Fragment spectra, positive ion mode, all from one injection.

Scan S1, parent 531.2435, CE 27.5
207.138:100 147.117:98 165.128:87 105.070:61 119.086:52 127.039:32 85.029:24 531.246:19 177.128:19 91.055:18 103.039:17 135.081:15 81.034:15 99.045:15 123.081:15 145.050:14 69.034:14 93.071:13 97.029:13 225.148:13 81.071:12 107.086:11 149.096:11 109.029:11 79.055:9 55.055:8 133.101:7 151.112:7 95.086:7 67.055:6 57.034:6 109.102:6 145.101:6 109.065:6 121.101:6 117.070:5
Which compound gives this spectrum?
Ion formula C25H39O12+; adduct and structure open.
Annotated peaks: m/z 55.055 C4H7+; m/z 57.034 C3H5O+; m/z 67.055 C5H7+; m/z 69.034 C4H5O+; m/z 79.055 C6H7+; m/z 81.034 C5H5O+; m/z 81.071 C6H9+; m/z 85.029 C4H5O2+; m/z 91.055 C7H7+; m/z 93.071 C7H9+; m/z 95.086 C7H11+; m/z 97.029 C5H5O2+; m/z 99.045 C5H7O2+; m/z 103.039 C4H7O3+; m/z 105.070 C8H9+; m/z 107.086 C8H11+; m/z 109.029 C6H5O2+; m/z 109.065 C7H9O+; m/z 109.102 C8H13+; m/z 117.070 C9H9+; m/z 119.086 C9H11+; m/z 121.101 C9H13+; m/z 123.081 C8H11O+; m/z 127.039 C6H7O3+; m/z 133.101 C10H13+; m/z 135.081 C9H11O+; m/z 145.050 C6H9O4+; m/z 145.101 C11H13+; m/z 147.117 C11H15+; m/z 149.096 C10H13O+; m/z 151.112 C10H15O+; m/z 165.128 C11H17O+; m/z 177.128 C12H17O+; m/z 207.138 C13H19O2+; m/z 225.148 C13H21O3+; m/z 531.246 C25H39O12+ precursor

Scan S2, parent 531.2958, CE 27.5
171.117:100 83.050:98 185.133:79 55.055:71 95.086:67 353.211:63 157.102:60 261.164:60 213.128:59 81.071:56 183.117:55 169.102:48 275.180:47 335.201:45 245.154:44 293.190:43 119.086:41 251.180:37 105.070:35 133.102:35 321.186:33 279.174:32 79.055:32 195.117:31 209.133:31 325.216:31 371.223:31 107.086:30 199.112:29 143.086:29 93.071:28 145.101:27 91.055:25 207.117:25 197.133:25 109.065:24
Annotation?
Ion formula C30H43O8+; adduct and structure open.
Annotated peaks: m/z 55.055 C4H7+; m/z 79.055 C6H7+; m/z 81.071 C6H9+; m/z 83.050 C5H7O+; m/z 91.055 C7H7+; m/z 93.071 C7H9+; m/z 95.086 C7H11+; m/z 105.070 C8H9+; m/z 107.086 C8H11+; m/z 109.065 C7H9O+; m/z 119.086 C9H11+; m/z 133.102 C10H13+; m/z 143.086 C11H11+; m/z 145.101 C11H13+; m/z 157.102 C12H13+; m/z 169.102 C13H13+; m/z 171.117 C13H15+; m/z 183.117 C14H15+; m/z 185.133 C14H17+; m/z 195.117 C15H15+; m/z 197.133 C15H17+; m/z 199.112 C14H15O+; m/z 207.117 C16H15+; m/z 209.133 C16H17+; m/z 213.128 C15H17O+; m/z 245.154 C16H21O2+; m/z 251.180 C19H23+; m/z 261.164 C20H21+; m/z 275.180 C21H23+; m/z 293.190 C21H25O+; m/z 321.186 C22H25O2+; m/z 325.216 C22H29O2+; m/z 335.201 C23H27O2+; m/z 353.211 C23H29O3+; m/z 371.223 C23H31O4+

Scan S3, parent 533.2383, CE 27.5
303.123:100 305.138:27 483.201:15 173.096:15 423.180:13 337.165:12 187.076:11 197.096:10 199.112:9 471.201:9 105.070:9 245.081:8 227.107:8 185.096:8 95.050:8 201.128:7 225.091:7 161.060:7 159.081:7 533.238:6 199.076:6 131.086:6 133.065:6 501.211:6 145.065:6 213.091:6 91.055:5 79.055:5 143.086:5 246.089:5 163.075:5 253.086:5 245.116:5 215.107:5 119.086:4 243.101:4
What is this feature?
Ion C28H37O10+, likely [M+H]+ of C28H36O10; structure open.
Annotated peaks: m/z 79.055 C6H7+; m/z 91.055 C7H7+; m/z 95.050 C6H7O+; m/z 105.070 C8H9+; m/z 119.086 C9H11+; m/z 131.086 C10H11+; m/z 133.065 C9H9O+; m/z 143.086 C11H11+; m/z 145.065 C10H9O+; m/z 159.081 C11H11O+; m/z 161.060 C10H9O2+; m/z 163.075 C10H11O2+; m/z 173.096 C12H13O+; m/z 185.096 C13H13O+; m/z 187.076 C12H11O2+; m/z 197.096 C14H13O+; m/z 199.076 C13H11O2+; m/z 199.112 C14H15O+; m/z 201.128 C14H17O+; m/z 213.091 C14H13O2+; m/z 215.107 C14H15O2+; m/z 225.091 C15H13O2+; m/z 227.107 C15H15O2+; m/z 245.081 C14H13O4+; m/z 253.086 C16H13O3+; m/z 303.123 C17H19O5+; m/z 305.138 C17H21O5+; m/z 337.165 C18H25O6+; m/z 423.180 C25H27O6+; m/z 483.201 C27H31O8+; m/z 533.238 C28H37O10+ precursor

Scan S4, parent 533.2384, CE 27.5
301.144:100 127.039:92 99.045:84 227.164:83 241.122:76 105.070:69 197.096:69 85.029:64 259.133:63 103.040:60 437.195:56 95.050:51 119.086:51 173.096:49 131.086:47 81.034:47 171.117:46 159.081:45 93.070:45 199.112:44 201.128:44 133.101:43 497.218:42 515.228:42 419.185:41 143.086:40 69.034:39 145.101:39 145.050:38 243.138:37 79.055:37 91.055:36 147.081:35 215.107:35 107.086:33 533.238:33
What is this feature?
Ion formula C28H37O10+; adduct and structure open.
Annotated peaks: m/z 69.034 C4H5O+; m/z 79.055 C6H7+; m/z 81.034 C5H5O+; m/z 85.029 C4H5O2+; m/z 91.055 C7H7+; m/z 93.070 C7H9+; m/z 95.050 C6H7O+; m/z 99.045 C5H7O2+; m/z 103.040 C4H7O3+; m/z 105.070 C8H9+; m/z 107.086 C8H11+; m/z 119.086 C9H11+; m/z 127.039 C6H7O3+; m/z 131.086 C10H11+; m/z 133.101 C10H13+; m/z 143.086 C11H11+; m/z 145.050 C6H9O4+; m/z 145.101 C11H13+; m/z 147.081 C10H11O+; m/z 159.081 C11H11O+; m/z 171.117 C13H15+; m/z 173.096 C12H13O+; m/z 197.096 C14H13O+; m/z 199.112 C14H15O+; m/z 201.128 C14H17O+; m/z 215.107 C14H15O2+; m/z 227.164 C13H23O3+; m/z 241.122 C16H17O2+; m/z 243.138 C16H19O2+; m/z 259.133 C16H19O3+; m/z 301.144 C18H21O4+; m/z 497.218 C28H33O8+; m/z 515.228 C28H35O9+; m/z 533.238 C28H37O10+ precursor

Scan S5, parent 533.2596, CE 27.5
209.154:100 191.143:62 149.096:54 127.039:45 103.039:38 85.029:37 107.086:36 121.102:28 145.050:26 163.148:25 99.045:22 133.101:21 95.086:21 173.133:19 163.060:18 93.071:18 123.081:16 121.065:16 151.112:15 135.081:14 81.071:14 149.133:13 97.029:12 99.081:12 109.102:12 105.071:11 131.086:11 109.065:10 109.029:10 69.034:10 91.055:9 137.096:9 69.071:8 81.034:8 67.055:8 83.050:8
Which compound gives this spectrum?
Ion formula C25H41O12+; adduct and structure open.
Annotated peaks: m/z 67.055 C5H7+; m/z 69.034 C4H5O+; m/z 69.071 C5H9+; m/z 81.034 C5H5O+; m/z 81.071 C6H9+; m/z 83.050 C5H7O+; m/z 85.029 C4H5O2+; m/z 91.055 C7H7+; m/z 93.071 C7H9+; m/z 95.086 C7H11+; m/z 97.029 C5H5O2+; m/z 99.045 C5H7O2+; m/z 99.081 C6H11O+; m/z 103.039 C4H7O3+; m/z 105.071 C8H9+; m/z 107.086 C8H11+; m/z 109.029 C6H5O2+; m/z 109.065 C7H9O+; m/z 109.102 C8H13+; m/z 121.065 C8H9O+; m/z 121.102 C9H13+; m/z 123.081 C8H11O+; m/z 127.039 C6H7O3+; m/z 131.086 C10H11+; m/z 133.101 C10H13+; m/z 135.081 C9H11O+; m/z 137.096 C9H13O+; m/z 145.050 C6H9O4+; m/z 149.096 C10H13O+; m/z 149.133 C11H17+; m/z 151.112 C10H15O+; m/z 163.060 C6H11O5+; m/z 163.148 C12H19+; m/z 173.133 C13H17+; m/z 191.143 C13H19O+; m/z 209.154 C13H21O2+

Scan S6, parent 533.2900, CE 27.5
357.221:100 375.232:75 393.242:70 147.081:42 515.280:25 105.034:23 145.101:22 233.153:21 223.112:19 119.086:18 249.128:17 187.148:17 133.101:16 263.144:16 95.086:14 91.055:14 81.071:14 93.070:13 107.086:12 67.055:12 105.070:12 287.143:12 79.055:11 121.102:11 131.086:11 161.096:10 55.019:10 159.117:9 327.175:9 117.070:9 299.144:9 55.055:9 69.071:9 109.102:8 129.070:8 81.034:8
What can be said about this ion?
Ion formula C33H41O6+; adduct and structure open. Class: Prenol lipids.
Annotated peaks: m/z 55.019 C3H3O+; m/z 55.055 C4H7+; m/z 67.055 C5H7+; m/z 69.071 C5H9+; m/z 79.055 C6H7+; m/z 81.034 C5H5O+; m/z 81.071 C6H9+; m/z 91.055 C7H7+; m/z 93.070 C7H9+; m/z 95.086 C7H11+; m/z 105.034 C7H5O+; m/z 105.070 C8H9+; m/z 107.086 C8H11+; m/z 109.102 C8H13+; m/z 117.070 C9H9+; m/z 119.086 C9H11+; m/z 121.102 C9H13+; m/z 129.070 C10H9+; m/z 131.086 C10H11+; m/z 133.101 C10H13+; m/z 145.101 C11H13+; m/z 147.081 C10H11O+; m/z 159.117 C12H15+; m/z 161.096 C11H13O+; m/z 187.148 C14H19+; m/z 223.112 C16H15O+; m/z 233.153 C15H21O2+; m/z 249.128 C18H17O+; m/z 263.144 C19H19O+; m/z 287.143 C21H19O+; m/z 299.144 C22H19O+; m/z 327.175 C24H23O+; m/z 357.221 C26H29O+; m/z 375.232 C26H31O2+; m/z 393.242 C26H33O3+; m/z 515.280 C33H39O5+

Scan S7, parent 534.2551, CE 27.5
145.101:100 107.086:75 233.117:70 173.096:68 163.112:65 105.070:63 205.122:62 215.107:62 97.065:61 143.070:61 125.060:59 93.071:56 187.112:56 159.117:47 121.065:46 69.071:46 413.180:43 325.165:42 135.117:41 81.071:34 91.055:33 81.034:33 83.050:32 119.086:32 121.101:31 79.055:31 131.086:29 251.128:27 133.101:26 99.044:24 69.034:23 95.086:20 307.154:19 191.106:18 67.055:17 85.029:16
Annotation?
Ion C24H40NO12+, likely [M+NH4]+ of C24H36O12; structure open.
Annotated peaks: m/z 67.055 C5H7+; m/z 69.034 C4H5O+; m/z 69.071 C5H9+; m/z 79.055 C6H7+; m/z 81.034 C5H5O+; m/z 81.071 C6H9+; m/z 83.050 C5H7O+; m/z 85.029 C4H5O2+; m/z 91.055 C7H7+; m/z 93.071 C7H9+; m/z 95.086 C7H11+; m/z 97.065 C6H9O+; m/z 99.044 C5H7O2+; m/z 105.070 C8H9+; m/z 107.086 C8H11+; m/z 119.086 C9H11+; m/z 121.065 C8H9O+; m/z 121.101 C9H13+; m/z 125.060 C7H9O2+; m/z 131.086 C10H11+; m/z 133.101 C10H13+; m/z 135.117 C10H15+; m/z 143.070 C7H11O3+; m/z 145.101 C11H13+; m/z 159.117 C12H15+; m/z 163.112 C11H15O+; m/z 173.096 C12H13O+; m/z 187.112 C13H15O+; m/z 191.106 C12H15O2+; m/z 205.122 C13H17O2+; m/z 215.107 C14H15O2+; m/z 233.117 C14H17O3+; m/z 251.128 C14H19O4+; m/z 325.165 C17H25O6+

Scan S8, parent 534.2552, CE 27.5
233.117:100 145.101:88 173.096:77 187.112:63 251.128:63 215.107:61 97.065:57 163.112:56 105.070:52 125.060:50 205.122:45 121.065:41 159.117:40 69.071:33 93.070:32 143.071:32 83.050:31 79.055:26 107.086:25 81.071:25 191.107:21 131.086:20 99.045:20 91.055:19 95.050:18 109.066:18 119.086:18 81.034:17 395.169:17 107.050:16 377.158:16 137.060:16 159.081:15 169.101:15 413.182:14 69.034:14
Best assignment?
Ion C24H40NO12+, likely [M+NH4]+ of C24H36O12; structure open.
Annotated peaks: m/z 69.034 C4H5O+; m/z 69.071 C5H9+; m/z 79.055 C6H7+; m/z 81.034 C5H5O+; m/z 81.071 C6H9+; m/z 83.050 C5H7O+; m/z 91.055 C7H7+; m/z 93.070 C7H9+; m/z 95.050 C6H7O+; m/z 97.065 C6H9O+; m/z 99.045 C5H7O2+; m/z 105.070 C8H9+; m/z 107.050 C7H7O+; m/z 107.086 C8H11+; m/z 109.066 C7H9O+; m/z 119.086 C9H11+; m/z 121.065 C8H9O+; m/z 125.060 C7H9O2+; m/z 131.086 C10H11+; m/z 137.060 C8H9O2+; m/z 143.071 C7H11O3+; m/z 145.101 C11H13+; m/z 159.081 C11H11O+; m/z 159.117 C12H15+; m/z 163.112 C11H15O+; m/z 169.101 C13H13+; m/z 173.096 C12H13O+; m/z 187.112 C13H15O+; m/z 191.107 C12H15O2+; m/z 205.122 C13H17O2+; m/z 215.107 C14H15O2+; m/z 233.117 C14H17O3+; m/z 251.128 C14H19O4+; m/z 413.182 C20H29O9+

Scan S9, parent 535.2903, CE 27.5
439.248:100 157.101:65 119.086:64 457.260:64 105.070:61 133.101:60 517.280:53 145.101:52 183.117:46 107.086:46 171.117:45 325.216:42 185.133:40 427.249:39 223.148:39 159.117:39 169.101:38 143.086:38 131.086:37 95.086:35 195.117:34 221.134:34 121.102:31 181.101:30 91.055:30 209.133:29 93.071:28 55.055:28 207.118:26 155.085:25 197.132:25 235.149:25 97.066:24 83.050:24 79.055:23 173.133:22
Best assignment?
Ion formula C29H43O9+; adduct and structure open.
Annotated peaks: m/z 55.055 C4H7+; m/z 79.055 C6H7+; m/z 83.050 C5H7O+; m/z 91.055 C7H7+; m/z 93.071 C7H9+; m/z 95.086 C7H11+; m/z 97.066 C6H9O+; m/z 105.070 C8H9+; m/z 107.086 C8H11+; m/z 119.086 C9H11+; m/z 121.102 C9H13+; m/z 131.086 C10H11+; m/z 133.101 C10H13+; m/z 143.086 C11H11+; m/z 145.101 C11H13+; m/z 155.085 C12H11+; m/z 157.101 C12H13+; m/z 159.117 C12H15+; m/z 169.101 C13H13+; m/z 171.117 C13H15+; m/z 173.133 C13H17+; m/z 181.101 C14H13+; m/z 183.117 C14H15+; m/z 185.133 C14H17+; m/z 195.117 C15H15+; m/z 197.132 C15H17+; m/z 207.118 C16H15+; m/z 209.133 C16H17+; m/z 221.134 C17H17+; m/z 223.148 C17H19+; m/z 235.149 C18H19+; m/z 325.216 C22H29O2+; m/z 427.249 C26H35O5+; m/z 439.248 C27H35O5+; m/z 457.260 C27H37O6+; m/z 517.280 C29H41O8+

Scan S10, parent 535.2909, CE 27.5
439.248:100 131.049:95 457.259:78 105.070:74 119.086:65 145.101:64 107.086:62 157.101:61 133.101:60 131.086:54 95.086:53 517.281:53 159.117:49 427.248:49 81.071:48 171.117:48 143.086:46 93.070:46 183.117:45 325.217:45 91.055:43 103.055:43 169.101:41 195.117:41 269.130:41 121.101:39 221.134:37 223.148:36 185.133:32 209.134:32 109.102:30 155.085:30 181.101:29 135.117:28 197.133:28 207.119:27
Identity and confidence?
Ion formula C29H43O9+; adduct and structure open.
Annotated peaks: m/z 81.071 C6H9+; m/z 91.055 C7H7+; m/z 93.070 C7H9+; m/z 95.086 C7H11+; m/z 103.055 C8H7+; m/z 105.070 C8H9+; m/z 107.086 C8H11+; m/z 109.102 C8H13+; m/z 119.086 C9H11+; m/z 121.101 C9H13+; m/z 131.049 C9H7O+; m/z 131.086 C10H11+; m/z 133.101 C10H13+; m/z 135.117 C10H15+; m/z 143.086 C11H11+; m/z 145.101 C11H13+; m/z 155.085 C12H11+; m/z 157.101 C12H13+; m/z 159.117 C12H15+; m/z 169.101 C13H13+; m/z 171.117 C13H15+; m/z 181.101 C14H13+; m/z 183.117 C14H15+; m/z 185.133 C14H17+; m/z 195.117 C15H15+; m/z 197.133 C15H17+; m/z 209.134 C16H17+; m/z 221.134 C17H17+; m/z 223.148 C17H19+; m/z 325.217 C22H29O2+; m/z 427.248 C26H35O5+; m/z 439.248 C27H35O5+; m/z 457.259 C27H37O6+; m/z 517.281 C29H41O8+

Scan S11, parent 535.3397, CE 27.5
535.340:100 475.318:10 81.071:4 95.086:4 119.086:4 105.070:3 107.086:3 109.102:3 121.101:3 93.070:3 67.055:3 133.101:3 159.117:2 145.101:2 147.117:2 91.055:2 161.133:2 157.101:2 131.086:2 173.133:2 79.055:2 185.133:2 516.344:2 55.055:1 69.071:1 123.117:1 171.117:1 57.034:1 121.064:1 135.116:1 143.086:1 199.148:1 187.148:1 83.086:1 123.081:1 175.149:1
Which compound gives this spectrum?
Ion C32H48NaO5+, likely [M+Na]+ of C32H48O5; structure open.
Annotated peaks: m/z 55.055 C4H7+; m/z 57.034 C3H5O+; m/z 67.055 C5H7+; m/z 69.071 C5H9+; m/z 79.055 C6H7+; m/z 81.071 C6H9+; m/z 83.086 C6H11+; m/z 91.055 C7H7+; m/z 93.070 C7H9+; m/z 95.086 C7H11+; m/z 105.070 C8H9+; m/z 107.086 C8H11+; m/z 109.102 C8H13+; m/z 119.086 C9H11+; m/z 121.064 C6H10NaO+; m/z 121.101 C9H13+; m/z 123.081 C8H11O+; m/z 123.117 C9H15+; m/z 131.086 C10H11+; m/z 133.101 C10H13+; m/z 135.116 C10H15+; m/z 143.086 C11H11+; m/z 145.101 C11H13+; m/z 147.117 C11H15+; m/z 157.101 C12H13+; m/z 159.117 C12H15+; m/z 161.133 C12H17+; m/z 171.117 C13H15+; m/z 173.133 C13H17+; m/z 175.149 C13H19+; m/z 185.133 C14H17+; m/z 187.148 C14H19+; m/z 199.148 C15H19+; m/z 475.318 C30H44NaO3+; m/z 535.340 C32H48NaO5+ precursor

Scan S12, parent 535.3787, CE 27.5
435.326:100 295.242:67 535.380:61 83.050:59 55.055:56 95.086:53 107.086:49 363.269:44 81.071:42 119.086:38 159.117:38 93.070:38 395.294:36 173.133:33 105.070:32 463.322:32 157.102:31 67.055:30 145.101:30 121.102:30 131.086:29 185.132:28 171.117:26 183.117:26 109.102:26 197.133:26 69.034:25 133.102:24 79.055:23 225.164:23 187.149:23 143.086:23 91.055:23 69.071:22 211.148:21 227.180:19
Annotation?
Ion formula C35H51O4+; adduct and structure open.
Annotated peaks: m/z 55.055 C4H7+; m/z 67.055 C5H7+; m/z 69.034 C4H5O+; m/z 69.071 C5H9+; m/z 79.055 C6H7+; m/z 81.071 C6H9+; m/z 83.050 C5H7O+; m/z 91.055 C7H7+; m/z 93.070 C7H9+; m/z 95.086 C7H11+; m/z 105.070 C8H9+; m/z 107.086 C8H11+; m/z 109.102 C8H13+; m/z 119.086 C9H11+; m/z 121.102 C9H13+; m/z 131.086 C10H11+; m/z 133.102 C10H13+; m/z 143.086 C11H11+; m/z 145.101 C11H13+; m/z 157.102 C12H13+; m/z 159.117 C12H15+; m/z 171.117 C13H15+; m/z 173.133 C13H17+; m/z 183.117 C14H15+; m/z 185.132 C14H17+; m/z 187.149 C14H19+; m/z 197.133 C15H17+; m/z 211.148 C16H19+; m/z 225.164 C17H21+; m/z 227.180 C17H23+; m/z 295.242 C22H31+; m/z 363.269 C26H35O+; m/z 435.326 C30H43O2+; m/z 463.322 C31H43O3+; m/z 535.380 C35H51O4+ precursor

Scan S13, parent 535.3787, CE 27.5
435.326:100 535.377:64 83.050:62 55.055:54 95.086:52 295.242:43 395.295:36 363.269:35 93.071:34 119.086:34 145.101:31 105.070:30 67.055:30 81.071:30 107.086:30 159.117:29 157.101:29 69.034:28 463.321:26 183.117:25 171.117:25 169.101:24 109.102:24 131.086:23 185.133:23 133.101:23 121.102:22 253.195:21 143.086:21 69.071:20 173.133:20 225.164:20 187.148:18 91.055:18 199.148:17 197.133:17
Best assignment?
Ion formula C35H51O4+; adduct and structure open.
Annotated peaks: m/z 55.055 C4H7+; m/z 67.055 C5H7+; m/z 69.034 C4H5O+; m/z 69.071 C5H9+; m/z 81.071 C6H9+; m/z 83.050 C5H7O+; m/z 91.055 C7H7+; m/z 93.071 C7H9+; m/z 95.086 C7H11+; m/z 105.070 C8H9+; m/z 107.086 C8H11+; m/z 109.102 C8H13+; m/z 119.086 C9H11+; m/z 121.102 C9H13+; m/z 131.086 C10H11+; m/z 133.101 C10H13+; m/z 143.086 C11H11+; m/z 145.101 C11H13+; m/z 157.101 C12H13+; m/z 159.117 C12H15+; m/z 169.101 C13H13+; m/z 171.117 C13H15+; m/z 173.133 C13H17+; m/z 183.117 C14H15+; m/z 185.133 C14H17+; m/z 187.148 C14H19+; m/z 197.133 C15H17+; m/z 199.148 C15H19+; m/z 225.164 C17H21+; m/z 253.195 C19H25+; m/z 295.242 C22H31+; m/z 363.269 C26H35O+; m/z 395.295 C27H39O2+; m/z 435.326 C30H43O2+; m/z 463.321 C31H43O3+; m/z 535.377 C35H51O4+ precursor

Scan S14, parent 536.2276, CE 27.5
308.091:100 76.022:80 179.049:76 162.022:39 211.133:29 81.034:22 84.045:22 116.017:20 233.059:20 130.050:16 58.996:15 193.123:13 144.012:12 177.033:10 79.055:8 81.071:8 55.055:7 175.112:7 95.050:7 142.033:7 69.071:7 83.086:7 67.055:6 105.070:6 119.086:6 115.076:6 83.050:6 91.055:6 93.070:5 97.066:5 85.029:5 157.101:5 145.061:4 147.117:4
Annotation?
Ion C22H38N3O10S+, likely [M+H]+ of C22H37N3O10S; structure open. Class: Carboxylic acids and derivatives.
Annotated peaks: m/z 55.055 C4H7+; m/z 58.996 C2H3S+; m/z 67.055 C5H7+; m/z 69.071 C5H9+; m/z 76.022 C2H6NS+; m/z 79.055 C6H7+; m/z 81.034 C5H5O+; m/z 81.071 C6H9+; m/z 83.050 C5H7O+; m/z 83.086 C6H11+; m/z 84.045 C4H6NO+; m/z 85.029 C4H5O2+; m/z 91.055 C7H7+; m/z 93.070 C7H9+; m/z 95.050 C6H7O+; m/z 97.066 C6H9O+; m/z 105.070 C8H9+; m/z 115.076 C6H11O2+; m/z 116.017 C4H6NOS+; m/z 119.086 C9H11+; m/z 130.050 C5H8NO3+; m/z 142.033 C6H8NOS+; m/z 144.012 C5H6NO2S+; m/z 145.061 C5H9N2O3+; m/z 147.117 C11H15+; m/z 157.101 C12H13+; m/z 162.022 C5H8NO3S+; m/z 175.112 C12H15O+; m/z 179.049 C5H11N2O3S+; m/z 193.123 C12H17O2+; m/z 211.133 C12H19O3+; m/z 308.091 C10H18N3O6S+

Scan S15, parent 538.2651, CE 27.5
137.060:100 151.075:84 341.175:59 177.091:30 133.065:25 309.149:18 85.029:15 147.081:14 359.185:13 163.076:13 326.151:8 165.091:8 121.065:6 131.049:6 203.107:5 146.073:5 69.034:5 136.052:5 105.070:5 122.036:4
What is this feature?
Ion C27H40NO10+, likely [M+NH4]+ of C27H36O10; structure open.
Annotated peaks: m/z 69.034 C4H5O+; m/z 85.029 C4H5O2+; m/z 105.070 C8H9+; m/z 121.065 C8H9O+; m/z 131.049 C9H7O+; m/z 133.065 C9H9O+; m/z 137.060 C8H9O2+; m/z 147.081 C10H11O+; m/z 151.075 C9H11O2+; m/z 163.076 C10H11O2+; m/z 165.091 C10H13O2+; m/z 177.091 C11H13O2+; m/z 203.107 C13H15O2+; m/z 341.175 C21H25O4+; m/z 359.185 C21H27O5+

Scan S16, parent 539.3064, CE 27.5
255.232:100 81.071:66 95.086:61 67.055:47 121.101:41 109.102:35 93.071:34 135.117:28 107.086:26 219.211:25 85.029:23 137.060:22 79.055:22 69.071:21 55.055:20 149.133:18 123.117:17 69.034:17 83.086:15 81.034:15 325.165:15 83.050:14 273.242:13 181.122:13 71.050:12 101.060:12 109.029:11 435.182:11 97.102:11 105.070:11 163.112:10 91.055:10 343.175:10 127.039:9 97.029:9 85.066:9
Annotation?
Ion C25H47O12+, likely [M+H]+ of C25H46O12; structure open.
Annotated peaks: m/z 55.055 C4H7+; m/z 67.055 C5H7+; m/z 69.034 C4H5O+; m/z 69.071 C5H9+; m/z 71.050 C4H7O+; m/z 79.055 C6H7+; m/z 81.034 C5H5O+; m/z 81.071 C6H9+; m/z 83.050 C5H7O+; m/z 83.086 C6H11+; m/z 85.029 C4H5O2+; m/z 85.066 C5H9O+; m/z 91.055 C7H7+; m/z 93.071 C7H9+; m/z 95.086 C7H11+; m/z 97.029 C5H5O2+; m/z 97.102 C7H13+; m/z 101.060 C5H9O2+; m/z 105.070 C8H9+; m/z 107.086 C8H11+; m/z 109.029 C6H5O2+; m/z 109.102 C8H13+; m/z 121.101 C9H13+; m/z 123.117 C9H15+; m/z 127.039 C6H7O3+; m/z 135.117 C10H15+; m/z 137.060 C8H9O2+; m/z 149.133 C11H17+; m/z 163.112 C11H15O+; m/z 181.122 C11H17O2+; m/z 219.211 C16H27+; m/z 255.232 C16H31O2+; m/z 273.242 C16H33O3+

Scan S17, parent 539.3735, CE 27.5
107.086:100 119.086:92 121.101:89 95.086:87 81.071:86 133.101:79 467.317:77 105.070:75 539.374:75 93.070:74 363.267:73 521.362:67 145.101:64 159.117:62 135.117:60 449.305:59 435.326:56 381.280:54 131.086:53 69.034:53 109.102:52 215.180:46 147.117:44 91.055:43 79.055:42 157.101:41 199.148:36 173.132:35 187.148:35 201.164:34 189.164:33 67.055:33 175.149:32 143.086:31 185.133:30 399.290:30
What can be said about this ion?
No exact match. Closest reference: Alisol F 24-acetate, CC(=O)OC(C1CC(C)C2=C3CC(O)C4C5(C)CCC(=O)C(C)(C)C5CCC4(C)C3(C)CC2O1)C(C)(C)O ([M+H-H2O]+ 513.3575), shifted by +26.0157 (+C2H2). Ion formula C34H51O5+. The scaffold is a hypothesis. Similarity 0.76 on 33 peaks.
Annotated peaks: m/z 67.055 C5H7+; m/z 79.055 C6H7+; m/z 81.071 C6H9+; m/z 91.055 C7H7+; m/z 93.070 C7H9+; m/z 95.086 C7H11+; m/z 105.070 C8H9+; m/z 107.086 C8H11+; m/z 109.102 C8H13+; m/z 119.086 C9H11+; m/z 121.101 C9H13+; m/z 131.086 C10H11+; m/z 133.101 C10H13+; m/z 135.117 C10H15+; m/z 143.086 C11H11+; m/z 145.101 C11H13+; m/z 147.117 C11H15+; m/z 157.101 C12H13+; m/z 159.117 C12H15+; m/z 173.132 C13H17+; m/z 175.149 C13H19+; m/z 185.133 C14H17+; m/z 187.148 C14H19+; m/z 189.164 C14H21+; m/z 199.148 C15H19+; m/z 201.164 C15H21+; m/z 215.180 C16H23+; m/z 539.374 C34H51O5+ precursor

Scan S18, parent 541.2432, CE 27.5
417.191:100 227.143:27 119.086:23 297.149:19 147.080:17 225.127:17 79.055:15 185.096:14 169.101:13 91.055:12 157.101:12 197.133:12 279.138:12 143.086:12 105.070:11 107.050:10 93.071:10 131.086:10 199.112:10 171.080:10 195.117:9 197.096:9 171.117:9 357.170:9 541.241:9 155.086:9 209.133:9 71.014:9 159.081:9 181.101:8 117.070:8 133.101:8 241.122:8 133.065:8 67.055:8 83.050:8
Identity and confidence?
Ion formula probably C30H37O9+.
Annotated peaks: m/z 67.055 C5H7+; m/z 71.014 C3H3O2+; m/z 79.055 C6H7+; m/z 83.050 C5H7O+; m/z 91.055 C7H7+; m/z 93.071 C7H9+; m/z 105.070 C8H9+; m/z 107.050 C7H7O+; m/z 117.070 C9H9+; m/z 119.086 C9H11+; m/z 131.086 C10H11+; m/z 133.065 C9H9O+; m/z 133.101 C10H13+; m/z 143.086 C11H11+; m/z 147.080 C10H11O+; m/z 155.086 C12H11+; m/z 157.101 C12H13+; m/z 159.081 C11H11O+; m/z 169.101 C13H13+; m/z 171.080 C12H11O+; m/z 171.117 C13H15+; m/z 181.101 C14H13+; m/z 185.096 C13H13O+; m/z 195.117 C15H15+; m/z 197.096 C14H13O+; m/z 197.133 C15H17+; m/z 199.112 C14H15O+; m/z 209.133 C16H17+; m/z 225.127 C16H17O+; m/z 227.143 C16H19O+; m/z 241.122 C16H17O2+; m/z 279.138 C19H19O2+; m/z 297.149 C19H21O3+; m/z 357.170 C21H25O5+; m/z 417.191 C23H29O7+; m/z 541.241 C30H37O9+ precursor

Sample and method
Study organism: Melia azedarach
Mass spectrometer: Q Exactive
Project: Reference metabolome of Melia azedarach, several tissues, redundant spectra removed
